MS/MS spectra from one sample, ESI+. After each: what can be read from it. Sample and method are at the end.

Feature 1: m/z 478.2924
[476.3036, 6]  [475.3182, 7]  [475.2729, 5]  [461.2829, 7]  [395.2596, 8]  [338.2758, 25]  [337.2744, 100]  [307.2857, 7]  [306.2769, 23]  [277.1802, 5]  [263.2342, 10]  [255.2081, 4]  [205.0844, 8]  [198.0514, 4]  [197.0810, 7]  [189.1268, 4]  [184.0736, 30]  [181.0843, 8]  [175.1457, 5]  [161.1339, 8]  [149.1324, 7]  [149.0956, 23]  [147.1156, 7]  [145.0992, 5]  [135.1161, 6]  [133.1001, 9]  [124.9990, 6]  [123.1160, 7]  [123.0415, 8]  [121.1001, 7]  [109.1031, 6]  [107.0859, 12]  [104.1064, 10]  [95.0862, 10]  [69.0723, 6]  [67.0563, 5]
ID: Ion formula C23H45NO7P+; adduct and structure open. Class: Glycerophospholipids. Estimated probability 0.99. Retention time: 6.4 min.
Fragment ions: 95.0862: C7H11+; 104.1064: C5H14NO+; 107.0859: C8H11+; 121.1001: C9H13+; 123.1160: C9H15+; 124.9990: C2H6O4P+; 133.1001: C10H13+; 135.1161: C10H15+; 149.0956: C10H13O+; 149.1324: C11H17+; 184.0736: C5H15NO4P+; 189.1268: C13H17O+; 197.0810: C10H13O4+; 198.0514: C5H13NO5P+; 205.0844: C12H13O3+; 306.2769: C20H36NO+; 337.2744: C21H37O3+

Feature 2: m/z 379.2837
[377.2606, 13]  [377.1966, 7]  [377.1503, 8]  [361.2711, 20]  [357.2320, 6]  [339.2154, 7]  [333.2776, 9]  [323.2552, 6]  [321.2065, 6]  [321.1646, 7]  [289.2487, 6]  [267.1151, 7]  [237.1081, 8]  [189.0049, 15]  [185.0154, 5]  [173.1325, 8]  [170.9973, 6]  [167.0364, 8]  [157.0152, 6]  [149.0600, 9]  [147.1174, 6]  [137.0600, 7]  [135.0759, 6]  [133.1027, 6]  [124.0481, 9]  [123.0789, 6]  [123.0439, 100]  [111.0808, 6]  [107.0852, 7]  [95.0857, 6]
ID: Ion formula C23H39O4+; adduct and structure open. Estimated probability 0.98. Retention time: 7.1 min.
Fragment ions: 95.0857: C7H11+; 107.0852: C8H11+; 111.0808: C7H11O+; 123.0439: C7H7O2+; 137.0600: C8H9O2+; 147.1174: C11H15+; 149.0600: C9H9O2+; 173.1325: C13H17+; 321.2065: C19H29O4+; 333.2776: C22H37O2+; 361.2711: C23H37O3+

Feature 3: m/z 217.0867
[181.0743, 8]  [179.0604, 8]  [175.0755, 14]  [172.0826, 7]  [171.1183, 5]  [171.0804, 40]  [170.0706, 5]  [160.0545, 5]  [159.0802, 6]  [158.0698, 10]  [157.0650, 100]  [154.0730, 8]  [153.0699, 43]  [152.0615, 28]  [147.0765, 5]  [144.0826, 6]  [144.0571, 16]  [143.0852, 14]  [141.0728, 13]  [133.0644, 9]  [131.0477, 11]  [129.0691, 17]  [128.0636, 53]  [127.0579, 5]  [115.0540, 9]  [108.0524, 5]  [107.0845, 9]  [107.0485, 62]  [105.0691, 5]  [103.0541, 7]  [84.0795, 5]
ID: Ion formula C13H13O3+; adduct and structure open. Estimated probability 0.98. Retention time: 3.5 min.
Fragment ions: 103.0541: C8H7+; 105.0691: C8H9+; 107.0485: C7H7O+; 115.0540: C9H7+; 133.0644: C9H9O+; 143.0852: C11H11+; 144.0571: C10H8O+•; 152.0615: C12H8+•; 153.0699: C12H9+; 157.0650: C11H9O+; 159.0802: C11H11O+; 171.0804: C12H11O+; 175.0755: C11H11O2+

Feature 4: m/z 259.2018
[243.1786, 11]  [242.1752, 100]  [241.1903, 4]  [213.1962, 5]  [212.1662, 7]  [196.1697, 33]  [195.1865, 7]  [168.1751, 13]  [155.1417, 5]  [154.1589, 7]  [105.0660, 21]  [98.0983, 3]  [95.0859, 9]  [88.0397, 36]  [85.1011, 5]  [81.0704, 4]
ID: C13H27N2O3+; most likely C13H26N2O3 as [M+H]+. No structure assigned. Class: Carboxylic acids and derivatives. Estimated probability 0.94. Retention time: 4.5 min.
Fragment ions: 85.1011: C6H13+; 88.0397: C3H6NO2+; 95.0859: C7H11+; 105.0660: C3H9N2O2+; 154.1589: C10H20N+; 168.1751: C11H22N+; 195.1865: C12H23N2+; 196.1697: C12H22NO+; 213.1962: C12H25N2O+; 242.1752: C13H24NO3+
Candidates for C13H26N2O3 [M+H]+, with the chance of each: CCCCCCCCCC(=O)NCC(N)C(=O)O (in silico) 0.14; CCCCCCCCCC(=O)NC(CN)C(=O)O (in silico) 0.07; something else 0.79

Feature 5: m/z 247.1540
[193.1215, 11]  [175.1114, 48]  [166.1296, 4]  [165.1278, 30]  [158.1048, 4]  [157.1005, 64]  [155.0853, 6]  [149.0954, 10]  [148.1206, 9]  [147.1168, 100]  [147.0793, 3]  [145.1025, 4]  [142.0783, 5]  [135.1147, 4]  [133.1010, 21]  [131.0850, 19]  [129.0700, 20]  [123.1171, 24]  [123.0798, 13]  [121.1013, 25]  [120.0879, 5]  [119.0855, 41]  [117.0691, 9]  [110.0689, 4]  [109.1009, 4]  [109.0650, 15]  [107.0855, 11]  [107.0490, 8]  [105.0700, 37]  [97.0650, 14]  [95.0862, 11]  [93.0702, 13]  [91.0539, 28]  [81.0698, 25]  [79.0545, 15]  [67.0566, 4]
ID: C12H23O5+; most likely C12H22O5 as [M+H]+. No structure assigned. Estimated probability 0.92. Retention time: 3.8 min.
Fragment ions: 79.0545: C6H7+; 81.0698: C6H9+; 91.0539: C7H7+; 93.0702: C7H9+; 95.0862: C7H11+; 97.0650: C6H9O+; 105.0700: C8H9+; 107.0490: C7H7O+; 107.0855: C8H11+; 109.0650: C7H9O+; 117.0691: C9H9+; 119.0855: C9H11+; 121.1013: C9H13+; 123.0798: C8H11O+; 123.1171: C9H15+; 129.0700: C10H9+; 131.0850: C10H11+; 133.1010: C10H13+; 147.1168: C11H15+; 149.0954: C10H13O+; 157.1005: C12H13+; 165.1278: C11H17O+; 175.1114: C12H15O+; 193.1215: C12H17O2+
Candidates for C12H22O5 [M+H]+, with the chance of each: 3-hydroxydodecanedioic acid, O=C(O)CCCCCCCCC(O)CC(=O)O 0.30; 6-hydroxydodecanedioic acid, O=C(O)CCCCCC(O)CCCCC(=O)O 0.08; 5-hydroxydodecanedioic acid, O=C(O)CCCCCCC(O)CCCC(=O)O 0.05; something else 0.57

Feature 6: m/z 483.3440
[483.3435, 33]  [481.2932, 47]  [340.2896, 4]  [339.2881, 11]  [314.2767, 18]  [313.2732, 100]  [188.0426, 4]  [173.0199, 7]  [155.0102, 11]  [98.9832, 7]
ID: Unassigned. Retention time: 6.7 min.

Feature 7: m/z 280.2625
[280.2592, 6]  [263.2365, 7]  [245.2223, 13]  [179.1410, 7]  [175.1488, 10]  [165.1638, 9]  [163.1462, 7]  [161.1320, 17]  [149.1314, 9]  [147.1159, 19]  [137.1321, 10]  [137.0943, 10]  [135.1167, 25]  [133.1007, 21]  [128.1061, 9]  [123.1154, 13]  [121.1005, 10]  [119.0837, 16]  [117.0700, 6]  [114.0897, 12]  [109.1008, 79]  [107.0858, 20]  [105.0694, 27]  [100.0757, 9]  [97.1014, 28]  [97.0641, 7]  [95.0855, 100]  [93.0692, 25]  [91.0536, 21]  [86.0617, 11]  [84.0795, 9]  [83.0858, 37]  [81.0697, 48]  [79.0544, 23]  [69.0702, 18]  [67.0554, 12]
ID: Ion formula C18H34NO+; adduct and structure open. Class: Fatty Acyls. Estimated probability 1.00. Retention time: 7.5 min.
Fragment ions: 69.0702: C5H9+; 79.0544: C6H7+; 81.0697: C6H9+; 83.0858: C6H11+; 91.0536: C7H7+; 93.0692: C7H9+; 95.0855: C7H11+; 97.0641: C6H9O+; 97.1014: C7H13+; 100.0757: C5H10NO+; 105.0694: C8H9+; 107.0858: C8H11+; 109.1008: C8H13+; 117.0700: C9H9+; 121.1005: C9H13+; 128.1061: C7H14NO+; 133.1007: C10H13+; 135.1167: C10H15+; 137.1321: C10H17+; 147.1159: C11H15+; 149.1314: C11H17+; 165.1638: C12H21+; 263.2365: C18H31O+

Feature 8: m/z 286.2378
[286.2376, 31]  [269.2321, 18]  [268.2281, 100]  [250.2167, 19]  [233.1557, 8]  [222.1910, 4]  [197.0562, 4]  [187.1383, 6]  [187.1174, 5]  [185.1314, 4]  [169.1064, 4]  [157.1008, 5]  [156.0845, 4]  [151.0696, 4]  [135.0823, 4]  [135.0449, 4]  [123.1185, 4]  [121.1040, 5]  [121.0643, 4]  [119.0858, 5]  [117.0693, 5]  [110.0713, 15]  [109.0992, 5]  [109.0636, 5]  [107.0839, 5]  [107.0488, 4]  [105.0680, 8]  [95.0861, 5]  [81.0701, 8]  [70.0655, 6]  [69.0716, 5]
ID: C16H32NO3+; most likely C16H31NO3 as [M+H]+. No structure assigned. Estimated probability 0.91. Retention time: 3.9 min.
Fragment ions: 70.0655: C4H8N+; 81.0701: C6H9+; 95.0861: C7H11+; 117.0693: C9H9+; 119.0858: C9H11+; 121.0643: C8H9O+; 157.1008: C12H13+; 250.2167: C16H28NO+; 268.2281: C16H30NO2+; 286.2376: C16H32NO3+ (precursor)
Candidates for C16H31NO3 [M+H]+, with the chance of each: CC1NC(CCCCCCCCCC(=O)O)CCC1O (in silico) 0.14; something else 0.86

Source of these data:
Sample origin: Mus musculus
Mass spectrometer: maXis
Preparation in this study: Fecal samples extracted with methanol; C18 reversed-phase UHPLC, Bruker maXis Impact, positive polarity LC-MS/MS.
Material: feces
Method: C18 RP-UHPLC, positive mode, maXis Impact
Extract: methanol
Dataset: SEED Mouse Fecal
